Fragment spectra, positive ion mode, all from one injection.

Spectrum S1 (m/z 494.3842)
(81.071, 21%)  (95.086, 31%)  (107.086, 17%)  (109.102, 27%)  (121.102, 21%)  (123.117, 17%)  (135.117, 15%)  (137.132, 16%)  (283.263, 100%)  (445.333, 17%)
Assigned ions: 283.263 C18H35O2+, 109.102 C8H13+, 95.086 C7H11+, 81.071 C6H9+. Ion C29H52NO5+, likely [M+NH4]+ of C29H48O5; structure open. RT 698 s.

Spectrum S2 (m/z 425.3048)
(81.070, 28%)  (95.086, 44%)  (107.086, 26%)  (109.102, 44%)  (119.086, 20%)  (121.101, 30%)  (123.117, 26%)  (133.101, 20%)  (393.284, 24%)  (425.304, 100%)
Fragment formulas: 109.102 C8H13+, 95.086 C7H11+. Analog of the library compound (CC(=CCCC(C)C1CCC2(C)C3=CCC4C(C)(C)C(=O)CCC4(C)C3CCC12C)C(=O)O); mass difference -30.0470, -C2H6. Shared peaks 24, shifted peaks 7. That gives C28H40O3 ([M+H]+). The scaffold is a hypothesis. RT 682 s.

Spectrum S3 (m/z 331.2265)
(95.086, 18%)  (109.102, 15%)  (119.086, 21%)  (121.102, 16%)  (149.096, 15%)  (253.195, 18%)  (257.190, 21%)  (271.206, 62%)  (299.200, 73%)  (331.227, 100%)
Main product ions: 299.200 C20H27O2+, 271.206 C19H27O+, 253.195 C19H25+, 149.096 C10H13O+, 119.086 C9H11+, 95.086 C7H11+. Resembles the [M+H-H2O]+ spectrum of 7-hydroxy-1,4a-dimethyl-9-oxo-7-propan-2-yl-2,3,4,4b,5,6,10,10a-octahydrophenanthrene-1-carboxylic acid (CC(C)C1(O)C=C2C(=O)CC3C(C)(C(=O)O)CCCC3(C)C2CC1, m/z 317.2111); the precursor differs by +CH2. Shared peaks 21, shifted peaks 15. That gives C21H31O3+. The link is tentative. RT 648 s.

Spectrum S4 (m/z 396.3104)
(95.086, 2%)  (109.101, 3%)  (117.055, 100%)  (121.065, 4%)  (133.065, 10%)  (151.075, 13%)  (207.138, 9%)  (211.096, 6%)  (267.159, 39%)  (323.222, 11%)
Fragment formulas: 267.159 C15H23O4+, 117.055 C5H9O3+. The ion is C23H42NO4+. Class: Benzene and substituted derivatives. RT 670 s.

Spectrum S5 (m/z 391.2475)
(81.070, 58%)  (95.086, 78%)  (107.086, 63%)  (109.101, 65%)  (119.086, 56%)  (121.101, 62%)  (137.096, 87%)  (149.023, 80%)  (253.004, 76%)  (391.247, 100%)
Assigned ions: 149.023 C8H5O3+, 137.096 C9H13O+. Ion C23H35O5+, likely [M+H]+ of C23H34O5; structure open. RT 628 s.
Possible structures for C23H34O5 [M+H]+ (probability): COC12CC3C(CC(OC(C)=O)C4C(C)(C)CCCC34C)C(C)C1=CC(=O)O2 0.06; ALFADOLONE (aDOLONE) ACETATE, BP STANDARD, CC(=O)OCC(=O)C1CCC2C3CCC4CC(O)CCC4(C)C3C(=O)CC12C 0.04; none of these 0.90

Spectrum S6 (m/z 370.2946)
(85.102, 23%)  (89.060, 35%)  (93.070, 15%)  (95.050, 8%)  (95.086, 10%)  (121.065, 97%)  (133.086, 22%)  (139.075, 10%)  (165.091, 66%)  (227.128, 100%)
Assigned ions: 227.128 C12H19O4+, 165.091 C10H13O2+, 121.065 C8H9O+. Ion C21H40NO4+, likely [M+NH4]+ of C21H36O4; structure open. Class: Phenol ethers. RT 641 s.
Possible structures for C21H36O4 [M+NH4]+ (probability): CCCCCCC(C)(C)c1ccc(OCCOCCOCCO)cc1 0.29; none of these 0.71

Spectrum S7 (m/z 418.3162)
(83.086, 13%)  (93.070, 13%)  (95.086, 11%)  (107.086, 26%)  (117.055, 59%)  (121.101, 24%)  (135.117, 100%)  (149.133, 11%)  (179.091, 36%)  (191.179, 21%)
Fragment formulas: 135.117 C10H15+, 117.055 C5H9O3+. Ion C22H44NO6+, likely [M+NH4]+ of C22H40O6; structure open. RT 650 s.

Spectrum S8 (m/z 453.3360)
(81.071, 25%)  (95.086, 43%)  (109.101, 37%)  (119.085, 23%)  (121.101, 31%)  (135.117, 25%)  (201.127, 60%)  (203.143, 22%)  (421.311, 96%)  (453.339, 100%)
Peaks explained: 421.311 C29H41O2+, 201.127 C14H17O+, 135.117 C10H15+, 109.101 C8H13+, 95.086 C7H11+, 81.071 C6H9+. The ion is C30H45O3+. RT 710 s.

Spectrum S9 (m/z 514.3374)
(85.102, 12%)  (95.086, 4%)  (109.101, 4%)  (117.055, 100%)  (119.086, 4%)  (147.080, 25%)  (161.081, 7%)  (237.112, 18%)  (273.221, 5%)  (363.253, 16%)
Assigned ions: 363.253 C22H35O4+, 237.112 C13H17O4+, 161.081 C7H13O4+, 147.080 C10H11O+, 117.055 C5H9O3+, 85.102 C6H13+. Ion C27H48NO8+, likely [M+NH4]+ of C27H44O8; structure open. RT 657 s.

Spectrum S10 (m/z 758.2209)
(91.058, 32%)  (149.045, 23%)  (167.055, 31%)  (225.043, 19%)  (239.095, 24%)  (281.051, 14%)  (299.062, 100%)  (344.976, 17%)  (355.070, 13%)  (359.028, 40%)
No annotation. RT 716 s.

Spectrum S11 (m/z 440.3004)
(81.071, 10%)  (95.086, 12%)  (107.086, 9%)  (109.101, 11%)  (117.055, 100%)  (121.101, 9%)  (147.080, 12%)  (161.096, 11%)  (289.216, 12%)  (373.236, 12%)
Fragment formulas: 289.216 C19H29O2+, 147.080 C10H11O+, 117.055 C5H9O3+, 95.086 C7H11+. Ion C24H42NO6+, likely [M+NH4]+ of C24H38O6; structure open. RT 645 s.

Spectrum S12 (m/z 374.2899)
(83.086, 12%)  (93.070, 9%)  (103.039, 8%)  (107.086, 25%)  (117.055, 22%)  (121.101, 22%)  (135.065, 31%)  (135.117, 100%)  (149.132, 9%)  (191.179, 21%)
Main product ions: 191.179 C14H23+, 135.117 C10H15+, 135.065 C5H11O4+, 117.055 C5H9O3+, 107.086 C8H11+, 83.086 C6H11+. Ion C20H40NO5+, likely [M+NH4]+ of C20H36O5; structure open. RT 650 s.

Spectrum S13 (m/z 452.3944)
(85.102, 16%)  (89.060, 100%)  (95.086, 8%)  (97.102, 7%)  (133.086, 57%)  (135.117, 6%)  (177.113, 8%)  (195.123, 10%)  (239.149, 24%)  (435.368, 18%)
Fragments: 435.368 C24H51O6+, 239.149 C10H23O6+, 195.123 C8H19O5+, 97.102 C7H13+, 95.086 C7H11+, 85.102 C6H13+. Ion C24H54NO6+, likely [M+NH4]+ of C24H50O6; structure open. Class: Organooxygen compounds. RT 674 s.
Possible structures for C24H50O6 [M+NH4]+ (probability): CCCCCCCCCCCCCCOCCOCCOCCOCCOCCO 0.52; none of these 0.48

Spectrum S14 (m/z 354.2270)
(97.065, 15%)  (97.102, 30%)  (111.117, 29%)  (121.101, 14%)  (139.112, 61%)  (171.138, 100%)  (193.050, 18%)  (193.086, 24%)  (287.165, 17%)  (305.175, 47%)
Fragments: 171.138 C10H19O2+, 139.112 C9H15O+. The ion is C19H32NO5+. RT 628 s.

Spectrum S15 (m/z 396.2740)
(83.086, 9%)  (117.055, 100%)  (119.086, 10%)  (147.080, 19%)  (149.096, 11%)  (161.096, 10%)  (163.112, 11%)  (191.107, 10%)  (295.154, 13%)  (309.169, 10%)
Fragments: 147.080 C10H11O+, 117.055 C5H9O3+. Ion C22H38NO5+, likely [M+NH4]+ of C22H34O5; structure open. RT 647 s.

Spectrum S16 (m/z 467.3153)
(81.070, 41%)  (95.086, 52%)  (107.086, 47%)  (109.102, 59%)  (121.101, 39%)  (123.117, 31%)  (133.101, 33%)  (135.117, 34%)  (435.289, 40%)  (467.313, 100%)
Main product ions: 109.102 C8H13+, 107.086 C8H11+, 95.086 C7H11+. The ion is C30H43O4+. RT 683 s.

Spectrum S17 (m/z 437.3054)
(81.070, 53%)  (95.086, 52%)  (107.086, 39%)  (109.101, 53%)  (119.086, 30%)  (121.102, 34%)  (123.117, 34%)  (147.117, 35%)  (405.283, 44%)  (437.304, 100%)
The ion is C29H41O3+. RT 683 s.

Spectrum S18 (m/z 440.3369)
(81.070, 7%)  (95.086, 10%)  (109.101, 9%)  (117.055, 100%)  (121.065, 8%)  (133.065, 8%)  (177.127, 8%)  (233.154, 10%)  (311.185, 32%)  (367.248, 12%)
Main product ions: 311.185 C17H27O5+, 117.055 C5H9O3+. The ion is C25H46NO5+. RT 675 s.

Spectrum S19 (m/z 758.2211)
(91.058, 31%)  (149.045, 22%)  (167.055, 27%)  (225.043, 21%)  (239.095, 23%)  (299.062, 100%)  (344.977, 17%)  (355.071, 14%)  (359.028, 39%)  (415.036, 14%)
No confident match or formula. RT 709 s.

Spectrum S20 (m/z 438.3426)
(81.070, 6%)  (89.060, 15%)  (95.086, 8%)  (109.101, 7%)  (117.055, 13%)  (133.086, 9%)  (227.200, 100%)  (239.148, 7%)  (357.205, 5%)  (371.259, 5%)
Fragment formulas: 227.200 C14H27O2+, 89.060 C4H9O2+. Ion C22H48NO7+, likely [M+NH4]+ of C22H44O7; structure open. RT 647 s.
Possible structures for C22H44O7 [M+NH4]+ (probability): CCCCCCCCCCCC(=O)OCCOCCOCCOCCOCCO 0.44; none of these 0.56

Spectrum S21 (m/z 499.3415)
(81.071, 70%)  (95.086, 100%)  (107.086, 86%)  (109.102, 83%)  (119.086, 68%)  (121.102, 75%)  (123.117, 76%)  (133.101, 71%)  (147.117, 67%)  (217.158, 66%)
Peaks explained: 123.117 C9H15+, 109.102 C8H13+, 107.086 C8H11+, 95.086 C7H11+. The ion is C31H47O5+. Class: Prenol lipids. RT 684 s.

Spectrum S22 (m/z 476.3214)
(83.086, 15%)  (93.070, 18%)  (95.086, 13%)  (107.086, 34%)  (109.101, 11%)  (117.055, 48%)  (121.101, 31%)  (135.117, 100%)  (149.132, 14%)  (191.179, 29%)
Assigned ions: 135.117 C10H15+, 117.055 C5H9O3+, 107.086 C8H11+. Ion C24H46NO8+, likely [M+NH4]+ of C24H42O8; structure open. RT 643 s.

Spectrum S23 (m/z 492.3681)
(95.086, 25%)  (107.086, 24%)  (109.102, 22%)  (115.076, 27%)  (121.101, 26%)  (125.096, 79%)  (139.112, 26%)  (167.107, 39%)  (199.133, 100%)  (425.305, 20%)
Assigned ions: 199.133 C11H19O3+, 167.107 C10H15O2+, 139.112 C9H15O+, 125.096 C8H13O+, 115.076 C6H11O2+, 95.086 C7H11+. The ion is C29H50NO5+. RT 679 s.

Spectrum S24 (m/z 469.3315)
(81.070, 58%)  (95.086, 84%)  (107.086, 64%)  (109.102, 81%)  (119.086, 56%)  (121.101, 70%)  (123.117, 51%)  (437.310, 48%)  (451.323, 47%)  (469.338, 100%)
Fragment formulas: 109.102 C8H13+, 95.086 C7H11+. [M+H]+ of C30H44O4; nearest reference CC1(C(=O)O)CCC2(C)CCC3(C)C(=C2C1)CC(=O)C1C2(C)CCC(=O)C(C)(C)C2CCC13C, or a close isomer. RT 682 s.

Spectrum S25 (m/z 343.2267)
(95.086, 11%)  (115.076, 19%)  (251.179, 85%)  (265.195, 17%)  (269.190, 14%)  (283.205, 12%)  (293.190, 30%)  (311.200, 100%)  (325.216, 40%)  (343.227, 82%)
Main product ions: 325.216 C22H29O2+, 311.200 C21H27O2+, 293.190 C21H25O+, 265.195 C20H25+, 251.179 C19H23+, 115.076 C6H11O2+. The ion is C22H31O3+. RT 651 s.

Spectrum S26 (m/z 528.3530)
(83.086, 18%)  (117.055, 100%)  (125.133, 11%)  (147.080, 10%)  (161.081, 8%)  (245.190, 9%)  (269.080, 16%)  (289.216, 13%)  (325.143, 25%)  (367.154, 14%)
Ion C28H50NO8+, likely [M+NH4]+ of C28H46O8; structure open. RT 646 s.

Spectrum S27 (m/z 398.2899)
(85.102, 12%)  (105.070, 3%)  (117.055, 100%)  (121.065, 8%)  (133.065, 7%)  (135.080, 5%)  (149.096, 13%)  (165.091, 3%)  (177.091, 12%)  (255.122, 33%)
Assigned ions: 255.122 C13H19O5+, 177.091 C11H13O2+, 149.096 C10H13O+, 121.065 C8H9O+, 117.055 C5H9O3+, 85.102 C6H13+. Ion C22H40NO5+, likely [M+NH4]+ of C22H36O5; structure open. Class: Phenol ethers. RT 659 s.

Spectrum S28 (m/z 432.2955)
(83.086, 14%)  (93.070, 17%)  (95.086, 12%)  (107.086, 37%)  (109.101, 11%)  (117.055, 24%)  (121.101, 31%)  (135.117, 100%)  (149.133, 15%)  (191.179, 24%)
Peaks explained: 135.117 C10H15+, 107.086 C8H11+. Ion C22H42NO7+, likely [M+NH4]+ of C22H38O7; structure open. RT 642 s.

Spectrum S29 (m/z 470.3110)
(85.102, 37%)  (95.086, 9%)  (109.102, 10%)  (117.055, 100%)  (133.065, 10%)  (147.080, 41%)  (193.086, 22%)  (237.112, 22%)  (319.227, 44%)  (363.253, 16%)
Fragments: 319.227 C20H31O3+, 237.112 C13H17O4+, 193.086 C11H13O3+, 147.080 C10H11O+, 117.055 C5H9O3+, 85.102 C6H13+. Ion C25H44NO7+, likely [M+NH4]+ of C25H40O7; structure open. RT 658 s.

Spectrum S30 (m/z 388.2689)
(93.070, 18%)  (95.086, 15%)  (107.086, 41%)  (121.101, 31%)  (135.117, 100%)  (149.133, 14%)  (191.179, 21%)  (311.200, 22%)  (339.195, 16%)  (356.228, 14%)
Peaks explained: 191.179 C14H23+, 149.133 C11H17+, 135.117 C10H15+, 107.086 C8H11+, 95.086 C7H11+, 93.070 C7H9+. Ion C20H38NO6+, likely [M+NH4]+ of C20H34O6; structure open. RT 646 s.

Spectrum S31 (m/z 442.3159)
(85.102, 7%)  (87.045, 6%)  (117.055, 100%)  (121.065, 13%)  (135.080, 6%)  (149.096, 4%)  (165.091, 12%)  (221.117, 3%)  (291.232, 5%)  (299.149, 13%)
Fragment formulas: 121.065 C8H9O+, 117.055 C5H9O3+. Ion C24H44NO6+, likely [M+NH4]+ of C24H40O6; structure open. Class: Phenol ethers. RT 660 s.
Possible structures for C24H40O6 [M+NH4]+ (probability): CCCCCCCCCc1ccc(OCCOCCOCCOCC(=O)OC)cc1 0.43; CCCCCCC(C)(C)c1ccc(OCCOCCOCCOCC(=O)OC)cc1 (in silico) 0.04; none of these 0.53

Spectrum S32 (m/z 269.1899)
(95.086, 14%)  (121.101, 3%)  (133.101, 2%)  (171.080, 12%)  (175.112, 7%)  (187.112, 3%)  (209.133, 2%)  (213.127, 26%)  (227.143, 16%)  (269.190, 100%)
Fragment formulas: 227.143 C16H19O+, 213.127 C15H17O+. The ion is C19H25O+. RT 647 s.

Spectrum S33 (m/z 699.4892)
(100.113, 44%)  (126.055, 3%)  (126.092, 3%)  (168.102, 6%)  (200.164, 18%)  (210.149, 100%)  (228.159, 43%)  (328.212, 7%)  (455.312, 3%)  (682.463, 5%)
Fragment formulas: 228.159 C12H22NO3+, 210.149 C12H20NO2+, 100.113 C6H14N+. [M+NH4]+ of Enniatin A (C36H63N3O9); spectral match. CCC(C)C1C(=O)OC(C(C)C)C(=O)N(C)C(C(C)CC)C(=O)OC(C(C)C)C(=O)N(C)C(C(C)CC)C(=O)OC(C(C)C)C(=O)N1C Regioisomers cannot be ruled out by MS2. Compound class: Organic acids and derivatives / Peptidomimetics. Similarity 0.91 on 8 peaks. RT 664 s.

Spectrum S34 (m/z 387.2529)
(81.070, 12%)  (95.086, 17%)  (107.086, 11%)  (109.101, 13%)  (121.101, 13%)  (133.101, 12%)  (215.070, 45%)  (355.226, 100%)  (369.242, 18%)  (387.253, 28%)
Peaks explained: 355.226 C23H31O3+, 215.070 C13H11O3+. The ion is C24H35O4+. RT 648 s.

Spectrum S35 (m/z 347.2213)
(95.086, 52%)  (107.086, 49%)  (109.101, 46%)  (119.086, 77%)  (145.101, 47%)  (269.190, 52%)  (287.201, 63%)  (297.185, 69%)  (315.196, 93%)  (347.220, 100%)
Peaks explained: 315.196 C20H27O3+, 297.185 C20H25O2+, 119.086 C9H11+. The ion is C21H31O4+. RT 631 s.
Possible structures for C21H30O4 [M+H]+ (probability): COC(=O)C1=CC23CC(C)CCC2C2(C)CCC(C(C)C)C(=O)C12O3 0.07; Clerodermic acid methyl ester, COC(=O)C1=CCCC2C1(C)CCC(C)C2(C)CCC1=CC(=O)OC1 0.03; none of these 0.90

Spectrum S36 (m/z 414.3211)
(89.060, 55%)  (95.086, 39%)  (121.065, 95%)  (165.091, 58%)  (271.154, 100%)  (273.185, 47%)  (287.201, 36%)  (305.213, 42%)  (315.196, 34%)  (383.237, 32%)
Main product ions: 271.154 C14H23O5+, 165.091 C10H13O2+, 121.065 C8H9O+. The ion is C23H44NO5+. RT 645 s.

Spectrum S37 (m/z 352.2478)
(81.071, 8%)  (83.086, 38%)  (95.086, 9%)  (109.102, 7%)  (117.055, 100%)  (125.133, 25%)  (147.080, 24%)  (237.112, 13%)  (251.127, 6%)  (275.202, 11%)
Ion C20H34NO4+, likely [M+NH4]+ of C20H30O4; structure open. RT 655 s.

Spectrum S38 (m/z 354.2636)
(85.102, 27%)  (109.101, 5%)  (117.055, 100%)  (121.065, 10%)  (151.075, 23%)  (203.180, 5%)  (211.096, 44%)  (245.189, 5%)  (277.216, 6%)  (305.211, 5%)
Assigned ions: 211.096 C11H15O4+, 117.055 C5H9O3+. Ion C20H36NO4+, likely [M+NH4]+ of C20H32O4; structure open. RT 662 s.

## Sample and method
Source given for the study: environmental samples
Mass spectrometer: Q Exactive
Preparation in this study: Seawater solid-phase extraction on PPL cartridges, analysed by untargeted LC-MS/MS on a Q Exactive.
Study design: Coastal seawater samples from Algoa Bay, South Africa, collected in 2019, were extracted and profiled by untargeted LC-MS/MS to characterise dissolved organic matter. Runs include DOM samples, Green and Salty sample groups, blanks and pooled QCs.
Sample: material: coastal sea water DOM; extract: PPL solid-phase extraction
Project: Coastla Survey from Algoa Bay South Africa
